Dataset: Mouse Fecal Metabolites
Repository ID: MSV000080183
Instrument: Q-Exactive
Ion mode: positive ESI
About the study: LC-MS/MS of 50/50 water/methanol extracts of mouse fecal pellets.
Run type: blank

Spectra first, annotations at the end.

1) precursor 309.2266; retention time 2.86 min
59.0495,100 (C3H7O+)
117.0911,21 (C6H13O2+)
274.0962,13
121.0299,12
167.0357,8
57.0342,5 (C3H5O+)
60.0532,5
112.0399,3
232.0844,3
151.0404,2
121.0222,2
216.0675,2
81.0707,2
125.8330,2
134.1124,2
197.0468,2
2) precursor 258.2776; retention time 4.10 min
240.2683,100 (C16H34N+ (loss of H2O))
258.2793,46 (C16H36NO+ (precursor))
83.0863,28 (C6H11+)
241.2752,25
69.0706,17 (C5H9+)
55.0549,10 (C4H7+)
97.1018,9 (C7H13+)
172.9541,8
57.0707,5 (C4H9+)
154.8629,5
71.0866,4 (C5H11+)
218.0376,4
3) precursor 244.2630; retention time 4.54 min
244.2630,100 (C15H34NO+ (precursor))
62.0604,19 (C2H8NO+)
57.0703,14 (C4H9+)
71.0858,11 (C5H11+)
162.0094,7
85.1018,6 (C6H13+)
84.9604,3
70.0659,3 (C4H8N+)
120.0818,3
240.9136,2
218.1420,2
180.0207,2
143.9981,1
4) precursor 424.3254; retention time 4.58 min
57.0339,100 (C3H5O+)
157.1223,53 (C9H17O2+)
59.0500,26 (C3H7O+)
99.0816,21 (C6H11O+)
115.0763,9 (C6H11O2+)
220.9359,7
90.9772,7
169.0278,5
81.0704,5 (C6H9+)
158.1284,5
117.0918,5 (C6H13O2+)
408.8519,5
175.1345,5 (C9H19O3+)
344.8327,5
113.0008,5
169.2103,4
258.8079,4
101.0972,4
5) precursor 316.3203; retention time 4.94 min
316.3206,100 (C19H42NO2+ (precursor))
106.0864,29
88.0758,15
57.0703,12 (C4H9+)
71.0864,9 (C5H11+)
70.0660,2
60.0453,2
270.2838,2
250.9002,2
74.0979,1
74.1024,1
63.0339,1
6) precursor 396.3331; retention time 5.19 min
89.0597,100 (C4H9O2+)
133.0877,55
379.3089,44 (C20H43O6+ (loss of NH3))
85.1012,34 (C6H13+)
57.0703,32 (C4H9+)
71.0857,31 (C5H11+)
239.1521,24
177.1151,13
59.0498,9 (C3H7O+)
380.3167,5
151.0987,4
73.0656,4
134.0906,4
83.0859,3
278.1165,3
193.7827,3
68.9652,2
7) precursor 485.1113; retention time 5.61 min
485.1122,100 (C23H21F3N2NaO3S+ (precursor))
89.0605,11
133.0872,4
59.0611,2 (C2H7N2+)
71.0862,2 (C5H11+)
133.9715,2 (C3HFNO2S+)
225.0636,2
239.8290,2
90.0638,2
115.8693,2
63.0805,1
8) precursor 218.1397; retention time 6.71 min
136.0870,100 (C7H10N3+ (loss of C4H6N2))
137.0823,85 (C6H9N4+ (loss of C5H7N))
95.0603,81 (C5H7N2+)
177.1135,78
179.0927,78
176.0954,75
110.0714,71 (C5H8N3+)
178.1112,66
218.1409,54 (C11H16N5+ (precursor))
161.0822,52 (C8H9N4+ (loss of C3H7N))
109.0761,50 (C6H9N2+)
134.0714,46 (C7H8N3+ (loss of C4H8N2))
135.0681,44 (C6H7N4+ (loss of C5H9N))
180.0766,43
112.0870,41 (C5H10N3+)
122.0715,41 (C6H8N3+ (loss of C5H8N2))
175.0978,41 (C9H11N4+ (loss of C2H5N))
149.0821,39 (C7H9N4+ (loss of C4H7N))

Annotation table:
1 (309.2266): C15H33O6+; most likely C15H32O6 as [M+H]+. No structure assigned. Likely class: Organooxygen compounds.
Candidates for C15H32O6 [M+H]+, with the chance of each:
  PPG (5), CC(O)COC(C)COC(C)COC(C)COC(C)CO 28%
  CC(O)COCC(C)OC(C)COCC(C)OC(C)CO 8%
  CC(O)COC(C)COCC(C)OCC(C)OCC(C)O 4%
  OCCCOCCCOCCCOCCCOCCCO 3%
  not listed 57%
2 (258.2776): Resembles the [M+H]+ spectrum of 1-desoxymethylsphinganine (m17:0) (CCCCCCCCCCCCCCCC(O)CN, m/z 272.2948); the precursor differs by -CH2. Ion C16H36NO+, neutral C16H35NO. Most simply one CH2 fewer (demethylated form or lower homolog), position undetermined.
3 (244.2630): C15H34NO+; most likely C15H33NO as [M+H]+. No structure assigned.
Candidates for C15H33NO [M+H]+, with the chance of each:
  2-(tridecan-2-ylamino)ethanol, CCCCCCCCCCCC(C)NCCO 15%
  not listed 85%
4 (424.3254): C21H46NO7+; most likely C21H42O7 as [M+NH4]+. No structure assigned. Likely class: Organooxygen compounds.
Candidates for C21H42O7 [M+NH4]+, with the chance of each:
  C=CCOCC(C)OCC(C)OCC(C)OCC(C)OCC(C)OCC(C)O 48%
  C=CCOC(C)COC(C)COC(C)COC(C)COC(C)COC(C)CO (in silico) 4%
  not listed 48%
5 (316.3203): The ion is C19H42NO2+.
6 (396.3331): The ion is C20H46NO6+. Likely class: Organooxygen compounds.
7 (485.1113): The ion is C23H21F3N2NaO3S+. Another ion of the same compound would help confirm this.
8 (218.1397): The ion is C11H16N5+.
